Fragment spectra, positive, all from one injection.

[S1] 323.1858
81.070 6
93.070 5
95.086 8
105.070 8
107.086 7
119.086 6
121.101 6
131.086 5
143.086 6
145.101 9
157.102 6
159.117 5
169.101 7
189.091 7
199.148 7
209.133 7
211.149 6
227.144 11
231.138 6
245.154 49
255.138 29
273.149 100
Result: Ion C18H27O5+, likely [M+H]+ of C18H26O5; structure open. Retention time: 486 s.
Peaks: m/z 81.070 C6H9+; m/z 93.070 C7H9+; m/z 95.086 C7H11+; m/z 105.070 C8H9+; m/z 107.086 C8H11+; m/z 119.086 C9H11+; m/z 121.101 C9H13+; m/z 131.086 C10H11+; m/z 143.086 C11H11+; m/z 145.101 C11H13+; m/z 157.102 C12H13+; m/z 159.117 C12H15+; m/z 169.101 C13H13+; m/z 189.091 C12H13O2+; m/z 199.148 C15H19+; m/z 209.133 C16H17+; m/z 211.149 C16H19+; m/z 227.144 C16H19O+ (loss of C2H8O4); m/z 231.138 C15H19O2+ (loss of C3H8O3); m/z 245.154 C16H21O2+ (loss of C2H6O3); m/z 255.138 C17H19O2+ (loss of CH8O3); m/z 273.149 C17H21O3+ (loss of CH6O2)

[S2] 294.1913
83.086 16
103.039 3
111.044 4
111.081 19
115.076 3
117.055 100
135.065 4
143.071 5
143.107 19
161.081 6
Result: Ion C13H28NO6+, likely [M+NH4]+ of C13H24O6; structure open. Retention time: 477 s.
Peaks: m/z 83.086 C6H11+; m/z 111.081 C7H11O+; m/z 117.055 C5H9O3+; m/z 135.065 C5H11O4+; m/z 143.071 C7H11O3+; m/z 143.107 C8H15O2+; m/z 161.081 C7H13O4+

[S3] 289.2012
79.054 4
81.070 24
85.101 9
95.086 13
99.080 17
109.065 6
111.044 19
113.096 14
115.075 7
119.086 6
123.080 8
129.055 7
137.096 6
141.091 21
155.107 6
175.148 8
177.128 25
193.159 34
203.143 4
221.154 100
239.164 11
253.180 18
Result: Ion C15H29O5+, likely [M+H]+ of C15H28O5; structure open. Retention time: 475 s.
Peaks: m/z 79.054 C6H7+; m/z 81.070 C6H9+; m/z 85.101 C6H13+; m/z 95.086 C7H11+; m/z 99.080 C6H11O+; m/z 109.065 C7H9O+; m/z 111.044 C6H7O2+; m/z 113.096 C7H13O+; m/z 115.075 C6H11O2+; m/z 119.086 C9H11+; m/z 123.080 C8H11O+; m/z 129.055 C6H9O3+; m/z 137.096 C9H13O+; m/z 141.091 C8H13O2+; m/z 155.107 C9H15O2+; m/z 175.148 C13H19+; m/z 177.128 C12H17O+; m/z 193.159 C13H21O+ (loss of C2H8O4); m/z 203.143 C14H19O+ (loss of CH10O4); m/z 221.154 C14H21O2+ (loss of CH8O3); m/z 239.164 C14H23O3+ (loss of CH6O2); m/z 253.180 C15H25O3+ (loss of 2 H2O)

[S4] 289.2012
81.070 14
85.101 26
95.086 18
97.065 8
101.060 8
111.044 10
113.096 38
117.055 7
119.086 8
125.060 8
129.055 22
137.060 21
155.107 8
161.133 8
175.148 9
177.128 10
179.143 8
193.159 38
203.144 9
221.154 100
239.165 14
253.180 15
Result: The ion is C15H29O5+. May be an in-source fragment. Retention time: 489 s.
Peaks: m/z 81.070 C6H9+; m/z 85.101 C6H13+; m/z 95.086 C7H11+; m/z 97.065 C6H9O+; m/z 101.060 C5H9O2+; m/z 111.044 C6H7O2+; m/z 113.096 C7H13O+; m/z 117.055 C5H9O3+; m/z 119.086 C9H11+; m/z 125.060 C7H9O2+; m/z 129.055 C6H9O3+; m/z 137.060 C8H9O2+; m/z 155.107 C9H15O2+; m/z 161.133 C12H17+; m/z 175.148 C13H19+; m/z 177.128 C12H17O+; m/z 179.143 C12H19O+; m/z 193.159 C13H21O+ (loss of C2H8O4); m/z 203.144 C14H19O+ (loss of CH10O4); m/z 221.154 C14H21O2+ (loss of CH8O3); m/z 239.165 C14H23O3+ (loss of CH6O2); m/z 253.180 C15H25O3+ (loss of 2 H2O)

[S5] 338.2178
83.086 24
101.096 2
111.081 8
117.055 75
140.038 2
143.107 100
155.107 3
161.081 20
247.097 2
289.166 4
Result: Ion C15H32NO7+, likely [M+NH4]+ of C15H28O7; structure open. Retention time: 474 s.
Peaks: m/z 83.086 C6H11+; m/z 111.081 C7H11O+; m/z 117.055 C5H9O3+; m/z 143.107 C8H15O2+; m/z 161.081 C7H13O4+

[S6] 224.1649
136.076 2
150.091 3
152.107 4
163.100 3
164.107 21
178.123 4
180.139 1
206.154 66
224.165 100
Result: The ion is C13H22NO2+. Retention time: 480 s.
Peaks: m/z 150.091 C9H12NO+ (loss of C4H10O); m/z 152.107 C9H14NO+ (loss of C4H8O); m/z 164.107 C10H14NO+ (loss of C3H8O); m/z 178.123 C11H16NO+ (loss of C2H6O); m/z 206.154 C13H20NO+ (loss of H2O); m/z 224.165 precursor

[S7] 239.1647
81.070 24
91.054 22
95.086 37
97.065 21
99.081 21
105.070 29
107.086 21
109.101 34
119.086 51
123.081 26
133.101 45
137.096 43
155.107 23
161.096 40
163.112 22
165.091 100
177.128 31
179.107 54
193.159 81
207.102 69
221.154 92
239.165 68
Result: The ion is C14H23O3+. Retention time: 477 s.
Peaks: m/z 81.070 C6H9+; m/z 91.054 C7H7+; m/z 95.086 C7H11+; m/z 97.065 C6H9O+; m/z 99.081 C6H11O+; m/z 105.070 C8H9+; m/z 107.086 C8H11+; m/z 109.101 C8H13+; m/z 119.086 C9H11+; m/z 123.081 C8H11O+; m/z 133.101 C10H13+; m/z 137.096 C9H13O+; m/z 155.107 C9H15O2+ (loss of C5H8O); m/z 161.096 C11H13O+ (loss of C3H10O2); m/z 163.112 C11H15O+ (loss of C3H8O2); m/z 165.091 C10H13O2+ (loss of C4H10O); m/z 177.128 C12H17O+ (loss of C2H6O2); m/z 179.107 C11H15O2+ (loss of C3H8O); m/z 193.159 C13H21O+ (loss of CH2O2); m/z 221.154 C14H21O2+ (loss of H2O); m/z 239.165 precursor

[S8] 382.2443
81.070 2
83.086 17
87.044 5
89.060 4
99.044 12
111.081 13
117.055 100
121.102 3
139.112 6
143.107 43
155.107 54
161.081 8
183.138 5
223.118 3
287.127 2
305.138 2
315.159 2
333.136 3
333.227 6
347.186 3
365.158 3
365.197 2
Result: Ion C17H36NO8+, likely [M+NH4]+ of C17H32O8; structure open. Likely class: Carboxylic acids and derivatives. Retention time: 479 s.
Peaks: m/z 83.086 C6H11+; m/z 87.044 C4H7O2+; m/z 89.060 C4H9O2+; m/z 99.044 C5H7O2+; m/z 111.081 C7H11O+; m/z 117.055 C5H9O3+; m/z 139.112 C9H15O+; m/z 143.107 C8H15O2+; m/z 155.107 C9H15O2+; m/z 161.081 C7H13O4+; m/z 183.138 C11H19O2+

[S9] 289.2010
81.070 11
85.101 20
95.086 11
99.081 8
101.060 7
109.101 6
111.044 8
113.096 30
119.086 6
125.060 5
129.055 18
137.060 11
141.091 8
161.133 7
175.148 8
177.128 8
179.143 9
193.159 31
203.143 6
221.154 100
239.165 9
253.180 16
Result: Ion C15H29O5+, likely [M+H]+ of C15H28O5; structure open. Retention time: 481 s.
Peaks: m/z 81.070 C6H9+; m/z 85.101 C6H13+; m/z 95.086 C7H11+; m/z 99.081 C6H11O+; m/z 101.060 C5H9O2+; m/z 109.101 C8H13+; m/z 111.044 C6H7O2+; m/z 113.096 C7H13O+; m/z 119.086 C9H11+; m/z 125.060 C7H9O2+; m/z 129.055 C6H9O3+; m/z 137.060 C8H9O2+; m/z 141.091 C8H13O2+; m/z 161.133 C12H17+; m/z 175.148 C13H19+; m/z 177.128 C12H17O+; m/z 179.143 C12H19O+; m/z 193.159 C13H21O+ (loss of C2H8O4); m/z 203.143 C14H19O+ (loss of CH10O4); m/z 221.154 C14H21O2+ (loss of CH8O3); m/z 239.165 C14H23O3+ (loss of CH6O2); m/z 253.180 C15H25O3+ (loss of 2 H2O)

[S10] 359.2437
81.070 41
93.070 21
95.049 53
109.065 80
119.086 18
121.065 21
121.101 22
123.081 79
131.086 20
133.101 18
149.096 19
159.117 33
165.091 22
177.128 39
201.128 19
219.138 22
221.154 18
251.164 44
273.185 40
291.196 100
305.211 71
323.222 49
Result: Ion C19H35O6+, likely [M+H]+ of C19H34O6; structure open. Likely class: Fatty Acyls. Retention time: 477 s.
Peaks: m/z 81.070 C6H9+; m/z 93.070 C7H9+; m/z 95.049 C6H7O+; m/z 109.065 C7H9O+; m/z 119.086 C9H11+; m/z 121.065 C8H9O+; m/z 121.101 C9H13+; m/z 123.081 C8H11O+; m/z 131.086 C10H11+; m/z 133.101 C10H13+; m/z 149.096 C10H13O+; m/z 159.117 C12H15+; m/z 165.091 C10H13O2+; m/z 177.128 C12H17O+; m/z 273.185 C18H25O2+ (loss of CH10O4); m/z 291.196 C18H27O3+ (loss of CH8O3); m/z 305.211 C19H29O3+ (loss of 3 H2O); m/z 323.222 C19H31O4+ (loss of 2 H2O)

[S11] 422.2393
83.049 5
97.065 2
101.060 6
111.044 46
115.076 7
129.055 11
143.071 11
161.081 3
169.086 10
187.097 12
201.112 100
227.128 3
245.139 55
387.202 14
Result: Ion C19H36NO9+, likely [M+NH4]+ of C19H32O9; structure open. Retention time: 486 s.
Peaks: m/z 83.049 C5H7O+; m/z 101.060 C5H9O2+; m/z 111.044 C6H7O2+; m/z 115.076 C6H11O2+; m/z 129.055 C6H9O3+; m/z 143.071 C7H11O3+; m/z 169.086 C9H13O3+; m/z 187.097 C9H15O4+; m/z 201.112 C10H17O4+; m/z 245.139 C12H21O5+; m/z 387.202 C19H31O8+ (loss of H2O + NH3)

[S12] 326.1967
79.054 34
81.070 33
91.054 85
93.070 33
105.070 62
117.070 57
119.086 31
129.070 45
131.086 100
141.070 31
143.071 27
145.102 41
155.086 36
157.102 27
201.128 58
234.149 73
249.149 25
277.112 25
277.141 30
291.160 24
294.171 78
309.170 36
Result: The ion is C17H28NO5+. Retention time: 478 s.
Peaks: m/z 79.054 C6H7+; m/z 81.070 C6H9+; m/z 91.054 C7H7+; m/z 93.070 C7H9+; m/z 105.070 C8H9+; m/z 117.070 C9H9+; m/z 119.086 C9H11+; m/z 129.070 C10H9+; m/z 131.086 C10H11+; m/z 141.070 C11H9+; m/z 143.071 C7H11O3+; m/z 145.102 C11H13+; m/z 155.086 C12H11+; m/z 157.102 C12H13+; m/z 201.128 C14H17O+; m/z 234.149 C14H20NO2+ (loss of C3H8O3); m/z 249.149 C15H21O3+ (loss of C2H7NO2); m/z 291.160 C17H23O4+ (loss of H2O + NH3); m/z 294.171 C16H24NO4+ (loss of CH4O); m/z 309.170 C17H25O5+ (loss of NH3)

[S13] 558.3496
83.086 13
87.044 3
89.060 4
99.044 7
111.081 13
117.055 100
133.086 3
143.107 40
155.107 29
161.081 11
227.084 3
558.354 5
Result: Ion C25H52NO12+, likely [M+NH4]+ of C25H48O12; structure open. Likely class: Carboxylic acids and derivatives. Retention time: 489 s.
Peaks: m/z 83.086 C6H11+; m/z 99.044 C5H7O2+; m/z 111.081 C7H11O+; m/z 117.055 C5H9O3+; m/z 143.107 C8H15O2+; m/z 155.107 C9H15O2+; m/z 161.081 C7H13O4+; m/z 558.354 precursor

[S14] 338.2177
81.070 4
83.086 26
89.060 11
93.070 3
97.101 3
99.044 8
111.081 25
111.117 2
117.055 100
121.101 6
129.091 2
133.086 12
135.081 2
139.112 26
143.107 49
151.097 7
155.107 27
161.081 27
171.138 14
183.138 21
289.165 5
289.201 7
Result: Ion C15H32NO7+, likely [M+NH4]+ of C15H28O7; structure open. Retention time: 491 s.
Peaks: m/z 81.070 C6H9+; m/z 83.086 C6H11+; m/z 89.060 C4H9O2+; m/z 99.044 C5H7O2+; m/z 111.081 C7H11O+; m/z 117.055 C5H9O3+; m/z 121.101 C9H13+; m/z 133.086 C6H13O3+; m/z 139.112 C9H15O+; m/z 143.107 C8H15O2+; m/z 151.097 C6H15O4+; m/z 155.107 C9H15O2+; m/z 161.081 C7H13O4+; m/z 171.138 C10H19O2+; m/z 183.138 C11H19O2+; m/z 289.165 C14H25O6+ (loss of CH7NO)

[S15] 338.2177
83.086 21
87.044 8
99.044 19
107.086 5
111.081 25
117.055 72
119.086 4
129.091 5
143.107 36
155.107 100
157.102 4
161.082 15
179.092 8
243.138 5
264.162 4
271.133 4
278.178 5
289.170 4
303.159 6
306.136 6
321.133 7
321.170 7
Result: Ion C15H32NO7+, likely [M+NH4]+ of C15H28O7; structure open. Retention time: 480 s.
Peaks: m/z 83.086 C6H11+; m/z 87.044 C4H7O2+; m/z 99.044 C5H7O2+; m/z 107.086 C8H11+; m/z 111.081 C7H11O+; m/z 117.055 C5H9O3+; m/z 119.086 C9H11+; m/z 129.091 C7H13O2+; m/z 143.107 C8H15O2+; m/z 155.107 C9H15O2+; m/z 157.102 C12H13+; m/z 161.082 C7H13O4+; m/z 179.092 C7H15O5+

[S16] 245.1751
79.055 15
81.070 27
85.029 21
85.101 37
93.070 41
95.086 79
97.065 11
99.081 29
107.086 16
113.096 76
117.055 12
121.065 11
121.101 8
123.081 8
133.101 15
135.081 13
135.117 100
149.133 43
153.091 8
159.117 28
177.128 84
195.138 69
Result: Ion C13H25O4+, likely [M+H]+ of C13H24O4; structure open. Retention time: 488 s.
Peaks: m/z 79.055 C6H7+; m/z 81.070 C6H9+; m/z 85.029 C4H5O2+; m/z 85.101 C6H13+; m/z 93.070 C7H9+; m/z 95.086 C7H11+; m/z 97.065 C6H9O+; m/z 99.081 C6H11O+; m/z 107.086 C8H11+; m/z 113.096 C7H13O+; m/z 117.055 C5H9O3+; m/z 121.065 C8H9O+; m/z 121.101 C9H13+; m/z 123.081 C8H11O+; m/z 133.101 C10H13+; m/z 135.117 C10H15+; m/z 149.133 C11H17+ (loss of C2H8O4); m/z 159.117 C12H15+ (loss of CH10O4); m/z 177.128 C12H17O+ (loss of CH8O3); m/z 195.138 C12H19O2+ (loss of CH6O2)

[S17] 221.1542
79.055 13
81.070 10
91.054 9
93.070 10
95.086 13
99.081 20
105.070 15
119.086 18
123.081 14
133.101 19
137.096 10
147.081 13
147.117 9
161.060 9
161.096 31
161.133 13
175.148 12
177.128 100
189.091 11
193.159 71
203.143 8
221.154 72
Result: The ion is C14H21O2+. Retention time: 476 s.
Peaks: m/z 79.055 C6H7+; m/z 81.070 C6H9+; m/z 91.054 C7H7+; m/z 93.070 C7H9+; m/z 95.086 C7H11+; m/z 99.081 C6H11O+; m/z 105.070 C8H9+; m/z 119.086 C9H11+; m/z 123.081 C8H11O+ (loss of C6H10O); m/z 133.101 C10H13+ (loss of C4H8O2); m/z 137.096 C9H13O+ (loss of C5H8O); m/z 147.081 C10H11O+ (loss of C4H10O); m/z 147.117 C11H15+ (loss of C3H6O2); m/z 161.096 C11H13O+ (loss of C3H8O); m/z 161.133 C12H17+ (loss of C2H4O2); m/z 175.148 C13H19+ (loss of CH2O2); m/z 177.128 C12H17O+ (loss of C2H4O); m/z 193.159 C13H21O+ (loss of CO); m/z 203.143 C14H19O+ (loss of H2O); m/z 221.154 precursor

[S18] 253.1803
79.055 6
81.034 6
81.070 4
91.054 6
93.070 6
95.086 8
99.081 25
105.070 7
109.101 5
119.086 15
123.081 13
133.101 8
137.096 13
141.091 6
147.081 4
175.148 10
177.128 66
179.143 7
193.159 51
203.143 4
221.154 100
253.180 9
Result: The ion is C15H25O3+. Retention time: 475 s.
Peaks: m/z 79.055 C6H7+; m/z 81.034 C5H5O+; m/z 81.070 C6H9+; m/z 91.054 C7H7+; m/z 93.070 C7H9+; m/z 95.086 C7H11+; m/z 99.081 C6H11O+; m/z 105.070 C8H9+; m/z 109.101 C8H13+; m/z 119.086 C9H11+; m/z 123.081 C8H11O+; m/z 133.101 C10H13+; m/z 137.096 C9H13O+; m/z 141.091 C8H13O2+; m/z 175.148 C13H19+ (loss of C2H6O3); m/z 177.128 C12H17O+ (loss of C3H8O2); m/z 179.143 C12H19O+ (loss of C3H6O2); m/z 193.159 C13H21O+ (loss of C2H4O2); m/z 203.143 C14H19O+ (loss of CH6O2); m/z 221.154 C14H21O2+ (loss of CH4O); m/z 253.180 precursor

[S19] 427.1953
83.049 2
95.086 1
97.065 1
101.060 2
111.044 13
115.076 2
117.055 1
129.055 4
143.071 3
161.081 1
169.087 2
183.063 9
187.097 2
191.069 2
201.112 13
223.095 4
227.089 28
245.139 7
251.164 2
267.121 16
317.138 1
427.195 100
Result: Ion C19H32NaO9+, likely [M+Na]+ of C19H32O9; structure open. Retention time: 484 s.
Peaks: m/z 83.049 C5H7O+; m/z 101.060 C5H9O2+; m/z 111.044 C6H7O2+; m/z 115.076 C6H11O2+; m/z 117.055 C5H9O3+; m/z 129.055 C6H9O3+; m/z 143.071 C7H11O3+; m/z 169.087 C9H13O3+; m/z 183.063 C7H12NaO4+; m/z 187.097 C9H15O4+; m/z 191.069 C9H12NaO3+; m/z 201.112 C10H17O4+; m/z 223.095 C10H16NaO4+; m/z 227.089 C9H16NaO5+; m/z 245.139 C12H21O5+; m/z 251.164 C15H23O3+; m/z 267.121 C12H20NaO5+; m/z 427.195 precursor

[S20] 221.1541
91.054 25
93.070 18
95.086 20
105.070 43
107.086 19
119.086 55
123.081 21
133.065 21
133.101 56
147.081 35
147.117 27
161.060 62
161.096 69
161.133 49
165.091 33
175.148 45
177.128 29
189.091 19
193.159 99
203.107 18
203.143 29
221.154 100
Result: The ion is C14H21O2+. Retention time: 482 s.
Peaks: m/z 91.054 C7H7+; m/z 93.070 C7H9+; m/z 95.086 C7H11+; m/z 105.070 C8H9+; m/z 107.086 C8H11+; m/z 119.086 C9H11+; m/z 123.081 C8H11O+ (loss of C6H10O); m/z 133.065 C9H9O+ (loss of C5H12O); m/z 133.101 C10H13+ (loss of C4H8O2); m/z 147.081 C10H11O+ (loss of C4H10O); m/z 147.117 C11H15+ (loss of C3H6O2); m/z 161.096 C11H13O+ (loss of C3H8O); m/z 161.133 C12H17+ (loss of C2H4O2); m/z 165.091 C10H13O2+ (loss of C4H8); m/z 175.148 C13H19+ (loss of CH2O2); m/z 177.128 C12H17O+ (loss of C2H4O); m/z 193.159 C13H21O+ (loss of CO); m/z 203.143 C14H19O+ (loss of H2O); m/z 221.154 precursor

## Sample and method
Source given for the study: environmental samples
MS platform: Q Exactive
Study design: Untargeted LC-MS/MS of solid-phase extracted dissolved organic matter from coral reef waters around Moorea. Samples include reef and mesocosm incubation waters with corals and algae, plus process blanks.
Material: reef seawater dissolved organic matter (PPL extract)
Extract: solid-phase extraction (PPL)
Setting: coral reef, Moorea
Study: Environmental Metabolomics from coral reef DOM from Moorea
